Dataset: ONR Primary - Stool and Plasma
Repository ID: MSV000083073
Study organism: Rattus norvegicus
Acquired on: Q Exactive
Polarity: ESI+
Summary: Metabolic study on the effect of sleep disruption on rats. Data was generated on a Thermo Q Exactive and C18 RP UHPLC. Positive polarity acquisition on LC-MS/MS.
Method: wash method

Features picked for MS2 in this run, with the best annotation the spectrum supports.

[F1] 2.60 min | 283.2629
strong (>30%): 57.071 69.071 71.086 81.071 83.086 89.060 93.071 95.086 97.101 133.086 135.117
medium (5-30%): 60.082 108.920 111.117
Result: Ion formula C18H35O2+; adduct and structure open.
Assigned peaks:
m/z 135.117 C10H15+
m/z 111.117 C8H15+
m/z 97.101 C7H13+
m/z 95.086 C7H11+
m/z 93.071 C7H9+
m/z 83.086 C6H11+
m/z 81.071 C6H9+
m/z 71.086 C5H11+
m/z 69.071 C5H9+
m/z 57.071 C4H9+

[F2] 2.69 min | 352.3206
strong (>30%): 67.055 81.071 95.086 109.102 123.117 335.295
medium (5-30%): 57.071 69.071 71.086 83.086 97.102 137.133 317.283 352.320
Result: Ion C22H42NO2+, likely [M+NH4]+ of C22H38O2; structure open.
Assigned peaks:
m/z 352.320 C22H42NO2+ (precursor)
m/z 335.295 C22H39O2+
m/z 317.283 C22H37O+
m/z 137.133 C10H17+
m/z 123.117 C9H15+
m/z 109.102 C8H13+
m/z 97.102 C7H13+
m/z 95.086 C7H11+
m/z 83.086 C6H11+
m/z 81.071 C6H9+
m/z 71.086 C5H11+
m/z 69.071 C5H9+
m/z 67.055 C5H7+
m/z 57.071 C4H9+

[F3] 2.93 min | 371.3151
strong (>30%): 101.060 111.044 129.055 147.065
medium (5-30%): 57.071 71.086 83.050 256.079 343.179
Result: C22H42O4, seen as [M+H]+. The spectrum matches Di(2-ethylhexyl) adipate, CCCCC(CC)COC(=O)CCCCC(=O)OCC(CC)CCCC (MSI level 2).
Assigned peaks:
m/z 147.065 C6H11O4+
m/z 129.055 C6H9O3+
m/z 111.044 C6H7O2+
m/z 101.060 C5H9O2+
m/z 83.050 C5H7O+
m/z 71.086 C5H11+
m/z 57.071 C4H9+ (*CCCC)

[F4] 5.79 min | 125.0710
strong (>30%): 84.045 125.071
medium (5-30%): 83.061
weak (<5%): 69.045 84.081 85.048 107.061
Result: Ion formula C6H9N2O+; adduct and structure open.
Assigned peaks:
m/z 125.071 C6H9N2O+ (precursor)
m/z 107.061 C6H7N2+
m/z 84.045 C4H6NO+
m/z 83.061 C4H7N2+
m/z 69.045 C3H5N2+

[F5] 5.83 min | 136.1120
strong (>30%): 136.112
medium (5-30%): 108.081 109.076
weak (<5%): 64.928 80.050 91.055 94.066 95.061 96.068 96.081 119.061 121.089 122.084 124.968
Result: Ion formula C9H14N+; adduct and structure open.
Assigned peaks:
m/z 136.112 C9H14N+ (precursor)
m/z 121.089 C8H11N+•
m/z 108.081 C7H10N+
m/z 96.081 C6H10N+
m/z 94.066 C6H8N+
m/z 91.055 C7H7+
m/z 80.050 C5H6N+

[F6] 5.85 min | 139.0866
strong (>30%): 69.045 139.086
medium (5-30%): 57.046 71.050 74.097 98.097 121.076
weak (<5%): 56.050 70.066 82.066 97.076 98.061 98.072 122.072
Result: Ion C7H11N2O+, likely [M+H]+ of C7H10N2O; structure open.
Assigned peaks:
m/z 139.086 C7H11N2O+ (precursor)
m/z 121.076 C7H9N2+
m/z 98.061 C5H8NO+
m/z 97.076 C5H9N2+
m/z 82.066 C5H8N+
m/z 71.050 C4H7O+
m/z 70.066 C4H8N+
m/z 69.045 C3H5N2+
m/z 57.046 C2H5N2+
m/z 56.050 C3H6N+

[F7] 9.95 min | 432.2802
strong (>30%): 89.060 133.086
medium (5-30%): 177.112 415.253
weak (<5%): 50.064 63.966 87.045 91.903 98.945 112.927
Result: [M+NH4]+ of C18H38O10: Nonaethylene glycol, OCCOCCOCCOCCOCCOCCOCCOCCOCCO, or an isomer much like it.
Candidates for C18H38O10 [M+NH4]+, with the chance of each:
Nonaethylene glycol, OCCOCCOCCOCCOCCOCCOCCOCCOCCO, p=44%
none of these, p=56%
Assigned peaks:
m/z 415.253 C18H39O10+
m/z 177.112 C8H17O4+
m/z 133.086 C6H13O3+
m/z 89.060 C4H9O2+
m/z 87.045 C4H7O2+

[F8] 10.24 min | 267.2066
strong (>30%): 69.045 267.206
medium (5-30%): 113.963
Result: Ion formula C15H27N2O2+; adduct and structure open. Another ion of the same compound would help confirm this.
Assigned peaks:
m/z 267.206 C15H27N2O2+ (precursor)
m/z 69.045 C3H5N2+
